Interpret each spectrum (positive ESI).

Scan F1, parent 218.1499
60.0448 7
70.0654 5 C4H8N+
72.0810 56 C4H10N+
74.0602 19 C3H8NO+
84.0444 18 C4H6NO+
84.0808 100 C5H10N+
85.0840 6
86.0964 31 C5H12N+
90.0549 12 C3H8NO2+
101.1073 6 C5H13N2+
102.0549 8 C4H8NO2+
119.0190 5
129.0033 23
129.1023 59 C6H13N2O+ (C3H7NO2 lost)
130.0500 16 C5H8NO3+ (C4H12N2 lost)
130.0864 42 C6H12NO2+ (C3H8N2O lost)
143.0190 9
147.0139 41
147.0764 8 C5H11N2O3+ (C4H9N lost)
147.1129 42 C6H15N2O2+ (C3H5NO lost)
148.0605 33
159.0137 14
161.0294 6
177.0244 8
200.1045 6
201.0872 9
201.1235 12 C9H17N2O3+ (NH3 lost)
218.1499 21 precursor
-> Level 3: related to the [M+H]+ ion of Lysyl-Isoleucine, CCC(C)C(NC(=O)C(N)CCCCN)C(=O)O, with -C3H6 (-42.0470 Da). (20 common, 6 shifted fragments) So [M+H]+ of C9H19N3O3. Treat the relationship as a lead only. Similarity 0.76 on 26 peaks. RT = 0.3 min

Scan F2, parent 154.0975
95.0603 100 C5H7N2+ (C2H5NO lost)
96.0635 6
102.0219 5
110.0713 39
112.0869 30 C5H10N3+ (C2H2O lost)
119.0190 5
130.0168 6
131.0192 9
136.0870 22 C7H10N3+ (H2O lost)
154.0974 36 precursor
-> Level 3: C7H11N3O | [M+H]+ | N-Acetylhistamine or isomer | CC(=O)NCCc1c[nH]cn1. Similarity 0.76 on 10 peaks. RT = 0.3 min

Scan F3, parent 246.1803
70.0654 14 C4H8N+
72.0810 100 C4H10N+
74.0602 8 C3H8NO+
83.0605 5 C4H7N2+
84.0445 14 C4H6NO+
84.0808 88 C5H10N+
85.0841 5
86.0964 95 C5H12N+
87.0552 4 C3H7N2O+
87.0997 5
101.1073 6 C5H13N2+
102.0550 5 C4H8NO2+
118.0863 9 C5H12NO2+
129.1024 54 C6H13N2O+
130.0500 12 C5H8NO3+
130.0864 31 C6H12NO2+
133.0609 16 C4H9N2O3+
143.1180 6 C7H15N2O+
147.0765 15 C5H11N2O3+ (C6H13N lost)
147.1129 47 C6H15N2O2+ (C5H9NO lost)
148.0605 17
175.1196 4
183.1129 13 C9H15N2O2+ (C2H9NO lost)
200.1275 5 C10H18NO3+ (CH6N2 lost)
228.1357 7
229.1170 11
229.1536 7 C11H21N2O3+ (NH3 lost)
246.1809 23 precursor
-> C11H24N3O3+; most likely C11H23N3O3 as [M+H]+. No structure assigned. Estimated probability 0.93. RT = 0.4 min.
Chance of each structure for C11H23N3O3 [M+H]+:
  Valyllysine, CC(C)C(N)C(=O)NC(CCCCN)C(=O)O (39%)
  Lysylvaline, CC(C)C(NC(=O)C(N)CCCCN)C(=O)O (5%)
  none of these (56%)

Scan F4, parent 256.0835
70.0654 7 C4H8N+
72.0810 4 C4H10N+
84.0808 10 C5H10N+
85.0284 4 C4H5O2+
86.0964 5
104.1070 11
110.0714 14
124.0394 100 C6H6NO2+
125.0428 7
133.0497 6 C5H9O4+
-> The ion is C11H14NO6+. Estimated probability 0.99. RT = 0.4 min.
Chance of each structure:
  ribosylnicotinic acid, O=C([O-])c1ccc[n+](C2OC(CO)C(O)C2O)c1 as [M]+ (30%)
  O=C([O-])c1ccc[n+](C2OCC(O)C(O)C2O)c1 as [M+H]+ (4%)
  none of these (66%)

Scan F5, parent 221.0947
56.0499 13 C3H6N+
60.0448 16 C2H6NO+
70.0654 17 C4H8N+
72.0810 30 C4H10N+
74.0602 11 C3H8NO+
84.0808 25 C5H10N+
86.0964 37 C5H12N+
87.0997 8
90.0549 42 C3H8NO2+
104.0528 35 C4H10NS+
110.0713 8
116.0343 7 C4H6NO3+
120.0808 7 C8H10N+
127.0867 19 C6H11N2O+ (C2H6O2S lost)
129.1023 15 C6H13N2O+ (C2H4O2S lost)
130.0864 10 C6H12NO2+ (C2H5NOS lost)
133.0319 30 C5H9O2S+ (C3H8N2O lost)
138.0553 10 C7H8NO2+ (CH9NOS lost)
145.0497 8
147.1129 9 C6H15N2O2+ (C2H2OS lost)
150.0583 100 C5H12NO2S+ (C3H5NO lost)
173.0920 8 C7H13N2O3+ (CH4S lost)
174.1322 7
175.0881 10
184.0969 8
186.0762 8
202.1079 13
221.0941 9 precursor
-> C8H17N2O3S+; most likely C8H16N2O3S as [M+H]+. No structure assigned. Likely class: Carboxylic acids and derivatives. Estimated probability 0.99. RT = 0.5 min.
Chance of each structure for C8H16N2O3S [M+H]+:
  Alanyl-methionine, CSCCC(NC(=O)C(C)N)C(=O)O (30%)
  none of these (70%)

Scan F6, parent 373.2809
70.0654 10 C4H8N+
72.0810 15 C4H10N+
84.0444 7 C4H6NO+
84.0808 24 C5H10N+
86.0964 100 C5H12N+
87.0997 4
102.0550 4 C4H8NO2+
110.0713 6 C5H8N3+
129.1023 25 C6H13N2O+
130.0501 4 C5H8NO3+
130.0864 27 C6H12NO2+
143.1179 6
147.0764 6
147.1129 44 C6H15N2O2+
157.1335 4
183.1129 5 C9H15N2O2+
199.1806 22 C11H23N2O+
200.1396 10
201.1236 5
227.1752 5 C12H23N2O2+
260.1961 9 C12H26N3O3+
373.2810 21 precursor
-> Tentative: isoleucylisoleucyllysine (C18H36N4O4, [M+H]+), CCC(C)C(N)C(=O)NC(C(=O)NC(CCCCN)C(=O)O)C(C)CC, or a close isomer. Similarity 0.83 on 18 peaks. RT = 0.6 min

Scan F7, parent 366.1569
60.0448 16 C2H6NO+
70.0654 18 C4H8N+
72.0810 29 C4H10N+
84.0445 11 C4H6NO+
84.0808 20 C5H10N+
86.0601 34 C4H8NO+
86.0965 74 C5H12N+
110.0714 21
116.0708 12 C5H10NO2+
120.0809 100
121.0843 9
128.1071 35 C7H14NO+
129.1024 14 C6H13N2O+
132.1020 16 C6H14NO2+
136.0759 25
144.0809 11
148.0606 16
159.1126 11 C7H15N2O2+
188.0709 11
191.1181 35
199.1445 8 C10H19N2O2+
202.0835 9 C7H12N3O4+
203.1390 19
219.1144 11
229.0973 12
245.1492 37
246.1527 9
281.1490 11 C14H21N2O4+ (C2FN3 lost)
-> Best formula C16H20FN5O4 as [M+H]+; not identified further. RT = 1.1 min

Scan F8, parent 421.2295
60.0448 11 C2H6NO+
70.0654 37 C4H8N+
72.0810 43 C4H10N+
74.0602 65 C3H8NO+
84.0445 26 C4H6NO+
84.0809 66 C5H10N+
86.0965 74 C5H12N+
101.0709 11 C4H9N2O+
104.0529 15
110.0714 14 C5H8N3+
116.0706 23 C5H10NO2+
120.0809 40 C8H10N+
126.0551 16 C6H8NO2+
129.1023 100 C6H13N2O+
132.1020 28 C6H14NO2+
136.0761 21 C8H10NO+
143.0816 15 C6H11N2O2+
147.1128 11 C6H15N2O2+
171.0764 23 C7H11N2O3+
172.1159 12
177.0871 11 C6H13N2O4+
187.1444 11 C9H19N2O2+
215.1391 31 C10H19N2O3+
217.1367 24
233.1493 41 C10H21N2O4+
242.1498 12 C11H20N3O3+
243.1373 11
272.1235 16 C11H18N3O5+
-> C17H33N4O8+; most likely C17H32N4O8 as [M+H]+. No structure assigned. Estimated probability 0.94. RT = 1.3 min

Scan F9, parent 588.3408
70.0655 7 C4H8N+
72.0810 10 C4H10N+
84.0452 6 C4H6NO+
84.0808 6 C5H10N+
86.0965 100 C5H12N+
87.0999 5
101.0710 5 C4H9N2O+
129.1022 5 C6H13N2O+
130.0500 22 C5H8NO3+
145.0610 4 C5H9N2O3+
147.0766 64 C5H11N2O3+
170.0925 4 C7H12N3O2+
171.1127 4 C8H15N2O2+
198.0875 15 C8H12N3O3+
199.1807 42 C11H23N2O+
200.1843 5
201.0873 9
216.0980 6
218.1135 24
227.1752 16 C12H23N2O2+
240.1345 6 C11H18N3O3+
311.1705 6
329.1817 7
344.1566 5 C13H22N5O6+
362.1668 11 C13H24N5O7+
442.2685 5 C20H36N5O6+
588.3355 7 precursor
-> C25H46N7O9+; most likely C25H45N7O9 as [M+H]+. No structure assigned. Estimated probability 0.92. RT = 1.4 min

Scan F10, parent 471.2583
70.0654 100 C4H8N+
72.0810 39 C4H10N+
84.0445 23 C4H6NO+
84.0808 20 C5H10N+
86.0965 74 C5H12N+
87.0553 9 C3H7N2O+
101.0709 32 C4H9N2O+
102.0550 9 C4H8NO2+
110.0714 13 C5H8N3+
115.0867 9 C5H11N2O+
116.0708 8 C5H10NO2+
120.0808 7 C8H10N+
129.1023 20 C6H13N2O+
132.1022 7 C6H14NO2+
136.0759 12 C8H10NO+
183.1493 10 C10H19N2O+
195.0767 14 C9H11N2O3+
197.1288 11 C10H17N2O2+
212.1034 7 C9H14N3O3+
226.1186 13 C10H16N3O3+
229.1543 15 C11H21N2O3+
242.1496 22 C11H20N3O3+
243.1327 19
306.1063 9 C9H16N5O7+
323.1335 8
340.1580 8
357.2134 13 C16H29N4O5+
471.2579 7 precursor
-> C20H35N6O7+; most likely C20H34N6O7 as [M+H]+. No structure assigned. Estimated probability 0.91. RT = 1.8 min.
Chance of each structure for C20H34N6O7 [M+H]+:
  CC(C)CC(NC(=O)C(CCC(N)=O)NC(=O)C1CCCN1C(=O)C(N)CC(N)=O)C(=O)O (in silico) (9%)
  CCC(C)C(NC(=O)C(CCC(N)=O)NC(=O)C1CCCN1C(=O)C(N)CC(N)=O)C(=O)O (in silico) (4%)
  none of these (87%)

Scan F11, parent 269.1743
81.0700 21 C6H9+
93.0698 23 C7H9+
95.0855 24 C7H11+
105.0699 14 C8H9+
107.0855 24 C8H11+
109.1012 19 C8H13+
119.0856 12 C9H11+
121.1012 10 C9H13+
133.1013 26 C10H13+
135.0806 31 C9H11O+
145.1013 10 C11H13+
147.1169 15 C11H15+
151.1118 28 C10H15O+
159.1167 11 C12H15+
163.1480 13 C12H19+
173.1325 26 C13H17+ (C2H8O4 lost)
175.1118 19 C12H15O+ (C3H10O3 lost)
179.1067 32 C11H15O2+ (C4H10O2 lost)
187.1483 18 C14H19+ (CH6O4 lost)
189.1275 10 C13H17O+ (C2H8O3 lost)
191.1431 32 C13H19O+ (C2H6O3 lost)
193.1225 26 C12H17O2+ (C3H8O2 lost)
205.1588 17 C14H21O+ (CH2O2 + H2O lost)
215.1430 26 C15H19O+ (3 H2O lost)
233.1534 59 C15H21O2+ (2 H2O lost)
234.1568 13
251.1637 38 C15H23O3+ (H2O lost)
269.1741 100 precursor
-> C15H25O4+; most likely C15H24O4 as [M+H]+. No structure assigned. Estimated probability 0.89. RT = 2.0 min.
Chance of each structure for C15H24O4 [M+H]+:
  Deoxydihydro-artemisinin, CC1CCC2C(C)C(O)OC3OC4(C)CCC1C32O4 (10%)
  CC1CCC2C(C)COC3OC4(C)CCC1C32OO4 (3%)
  none of these (87%)

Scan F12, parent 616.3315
70.0654 28 C4H8N+
72.0810 27 C4H10N+
74.0603 12 C3H8NO+
83.0604 8 C4H7N2+
84.0444 29 C4H6NO+
84.0808 12 C5H10N+
86.0965 100 C5H12N+
87.0553 9 C3H7N2O+
101.0710 11 C4H9N2O+
102.0550 28 C4H8NO2+
129.0660 11 C5H9N2O2+
129.1024 16 C6H13N2O+
130.0865 14 C6H12NO2+
132.1020 9 C6H14NO2+
141.0661 10 C6H9N2O2+
157.0973 7 C7H13N2O2+
157.1335 14 C8H17N2O+
185.0924 10 C8H13N2O3+
185.1286 9 C9H17N2O2+
196.1447 29 C10H18N3O+
197.1289 37 C10H17N2O2+
201.1236 10 C9H17N2O3+
214.1551 17 C10H20N3O2+
224.1393 11 C11H18N3O2+
225.1231 15 C11H17N2O3+
226.0822 8
230.0773 8
242.1497 13 C11H20N3O3+
-> C26H46N7O10+; most likely C26H45N7O10 as [M+H]+. No structure assigned. Estimated probability 0.97. RT = 2.2 min

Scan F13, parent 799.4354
70.0654 48 C4H8N+
72.0810 8 C4H10N+
84.0445 39 C4H6NO+
84.0808 6 C5H10N+
86.0965 39 C5H12N+
101.0710 100 C4H9N2O+
102.0742 4
115.0868 8 C5H11N2O+
120.0808 5 C8H10N+
129.0660 8 C5H9N2O2+
129.1024 6 C6H13N2O+
132.1021 4 C6H14NO2+
157.0972 17 C7H13N2O2+
167.0816 5 C8H11N2O2+
185.0924 8 C8H13N2O3+
197.1289 9 C10H17N2O2+
225.1231 6 C11H17N2O3+
226.0840 4
226.1185 18 C10H16N3O3+
242.1496 7 C11H20N3O3+
295.1393 6
313.1498 11
426.2352 5
-> C34H59N10O12+; most likely C34H58N10O12 as [M+H]+. No structure assigned. Estimated probability 0.92. RT = 2.3 min

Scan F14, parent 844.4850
70.0654 25 C4H8N+
72.0810 13 C4H10N+
84.0445 12 C4H6NO+
84.0808 17 C5H10N+
86.0965 72 C5H12N+
102.0550 12 C4H8NO2+
110.0725 5
120.0810 9 C8H10N+
129.1023 16 C6H13N2O+
130.0863 11 C6H12NO2+
136.0759 6 C8H10NO+
141.1022 5 C7H13N2O+
147.1129 19 C6H15N2O2+
181.0609 5 C8H9N2O3+
183.1130 7 C9H15N2O2+
199.1806 5 C11H23N2O+
200.1396 14 C9H18N3O2+
201.1236 100 C9H17N2O3+
202.1270 12
216.0982 5
226.0820 20
228.1342 10 C10H18N3O3+
229.1180 31
244.0924 19
260.1961 8
269.1853 6
358.1684 8
472.2029 6
-> C37H66N9O13+; most likely C37H65N9O13 as [M+H]+. No structure assigned. Estimated probability 0.94. RT = 2.5 min

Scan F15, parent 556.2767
70.0654 38 C4H8N+
72.0810 29 C4H10N+
74.0603 5 C3H8NO+
84.0444 8 C4H6NO+
84.0809 11 C5H10N+
86.0965 100 C5H12N+
87.0553 9 C3H7N2O+
102.0550 6 C4H8NO2+
110.0713 9 C5H8N3+
116.0707 6 C5H10NO2+
120.0809 23 C8H10N+
129.1023 10 C6H13N2O+
136.0759 51 C8H10NO+
166.0863 5 C9H12NO2+
169.1336 5 C9H17N2O+
185.1649 7 C10H21N2O+
197.1289 5 C10H17N2O2+
199.1807 5 C11H23N2O+
200.0709 6 C12H10NO2+
213.1598 6 C11H21N2O2+
215.1391 7 C10H19N2O3+
227.1755 7 C12H23N2O2+
229.1545 10 C11H21N2O3+
246.0754 6 C13H12NO4+
249.1593 16 C14H21N2O2+
263.1021 8 C13H15N2O4+
277.1537 6 C15H21N2O3+
280.1287 11 C13H18N3O4+
-> The ion is C28H38N5O7+. Estimated probability 0.98. RT = 2.6 min

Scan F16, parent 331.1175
70.0654 4
86.0965 9
123.0442 16 C7H7O2+
149.0599 100 C9H9O2+
150.0632 11
161.0597 7 C10H9O2+
165.0547 10 C9H9O3+
295.0956 9 C18H15O4+ (2 H2O lost)
313.1062 10 C18H17O5+ (H2O lost)
-> C18H19O6+; most likely C18H18O6 as [M+H]+. No structure assigned. Likely class: Furanoid lignans. Estimated probability 0.97. RT = 2.6 min.
Chance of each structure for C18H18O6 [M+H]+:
  3,4-bis[(3,4-dihydroxyphenyl)methyl]oxolan-2-one, O=C1OCC(Cc2ccc(O)c(O)c2)C1Cc1ccc(O)c(O)c1 (13%)
  O=C1OCC(Cc2cc(O)cc(O)c2)C1Cc1cc(O)cc(O)c1 (in silico) (6%)
  none of these (81%)

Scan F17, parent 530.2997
70.0654 74 C4H8N+
72.0811 38 C4H10N+
74.0603 5 C3H8NO+
84.0445 8 C4H6NO+
84.0809 10 C5H10N+
86.0965 100 C5H12N+
87.0997 6
102.0551 7 C4H8NO2+
104.0528 5
110.0714 7 C5H8N3+
116.0707 6 C5H10NO2+
120.0809 22 C8H10N+
129.1024 10 C6H13N2O+
136.0760 12 C8H10NO+
141.1025 19 C7H13N2O+
143.1181 11 C7H15N2O+
157.1335 5 C8H17N2O+
169.0972 48 C8H13N2O2+
171.1129 6 C8H15N2O2+
173.1287 5 C8H17N2O2+
187.1443 6 C9H19N2O2+
199.1808 7 C11H23N2O+
201.1235 10 C9H17N2O3+
215.1392 7 C10H19N2O3+
229.1182 5 C10H17N2O4+
263.1387 39 C14H19N2O3+
264.1418 7
268.1653 9 C13H22N3O3+
-> C27H40N5O6+; most likely C27H39N5O6 as [M+H]+. No structure assigned. Estimated probability 0.92. RT = 2.7 min

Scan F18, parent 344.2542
70.0654 23 C4H8N+
72.0810 100 C4H10N+
84.0444 4 C4H6NO+
84.0809 12 C5H10N+
86.0965 94 C5H12N+
87.0997 4
104.0529 4
116.0706 6 C5H10NO2+
120.0809 10 C8H10N+
132.1020 6 C6H14NO2+
146.1177 43 C7H16NO2+
171.1492 56 C9H19N2O+
172.1528 6
173.1286 27 C8H17N2O2+
185.1650 14 C10H21N2O+
199.1445 21 C10H19N2O2+
201.1239 7 C9H17N2O3+
213.1600 6 C11H21N2O2+
245.1857 5 C12H25N2O3+ (C5H9NO lost)
-> C17H34N3O4+; most likely C17H33N3O4 as [M+H]+. No structure assigned. Estimated probability 0.97. RT = 2.8 min.
Chance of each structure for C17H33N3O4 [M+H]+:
  CCC(C)C(NC(=O)C(NC(=O)C(N)C(C)C)C(C)C)C(=O)OC (in silico) (10%)
  none of these (90%)

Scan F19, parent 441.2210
57.0704 12 C4H9+
70.0654 25 C4H8N+
72.0810 31 C4H10N+
84.0808 8 C5H10N+
86.0965 100 C5H12N+
120.0809 72 C8H10N+
121.0842 6
128.1071 95 C7H14NO+
129.1106 6
136.0759 35 C8H10NO+
142.0863 7 C7H12NO2+
159.0586 16
166.0862 11 C9H12NO2+
171.1491 7 C9H19N2O+
184.0970 9 C9H14NO3+
185.1650 8 C10H21N2O+
199.1441 6 C10H19N2O2+
213.1598 6 C11H21N2O2+
243.1157 8
245.1855 7 C12H25N2O3+
249.1592 7 C14H21N2O2+
261.1263 34 C19H17O+
279.1701 8 C15H23N2O3+
283.1434 8
321.1804 26 C17H25N2O4+
345.1841 79
357.1805 10 C20H25N2O4+ (CH8O4 lost)
359.1031 7
-> C21H33N2O8+; most likely C21H32N2O8 as [M+H]+. No structure assigned. Estimated probability 0.91. RT = 2.8 min

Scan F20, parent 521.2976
70.0654 10 C4H8N+
72.0810 8 C4H10N+
84.0445 5 C4H6NO+
86.0965 100 C5H12N+
87.0997 6
102.0550 4 C4H8NO2+
120.0809 20 C8H10N+
136.0759 4 C8H10NO+
166.0863 16 C9H12NO2+
199.1808 29 C11H23N2O+
215.1391 7 C10H19N2O3+
227.1754 17 C12H23N2O2+
231.1128 12 C13H15N2O2+
243.1336 8 C11H19N2O4+
277.1177 27 C14H17N2O4+
278.1206 5
295.1281 4 C14H19N2O5+
-> C26H41N4O7+; most likely C26H40N4O7 as [M+H]+. No structure assigned. Estimated probability 0.99. RT = 2.9 min.
Chance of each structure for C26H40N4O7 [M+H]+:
  CCC(C)C(N)C(=O)NC(C(=O)NC(CCC(=O)O)C(=O)NC(Cc1ccccc1)C(=O)O)C(C)CC (in silico) (11%)
  CCC(C)C(N)C(=O)NC(CC(C)C)C(=O)NC(CCC(=O)O)C(=O)NC(Cc1ccccc1)C(=O)O (in silico) (4%)
  CCC(C)C(NC(=O)C(N)CC(C)C)C(=O)NC(CCC(=O)O)C(=O)NC(Cc1ccccc1)C(=O)O (in silico) (4%)
  none of these (81%)

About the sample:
Sample origin: Mus musculus
Acquired on: Q-Exactive
Study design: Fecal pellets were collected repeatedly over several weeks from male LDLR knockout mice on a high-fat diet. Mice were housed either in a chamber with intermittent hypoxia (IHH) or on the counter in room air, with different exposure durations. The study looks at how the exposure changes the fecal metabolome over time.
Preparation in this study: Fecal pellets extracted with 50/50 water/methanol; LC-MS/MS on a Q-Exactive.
Setting: On counter
Cage: 7
Time: collection 1
Dose: 6 weeks
Extract: 50/50 water/methanol
Latitude and longitude as deposited: 32.84 N, 117.26 W
Genotype: LDLR knockout
Material: feces
Treatment: room air control
Medium: high-fat diet
Project: Mouse Fecal Metabolites
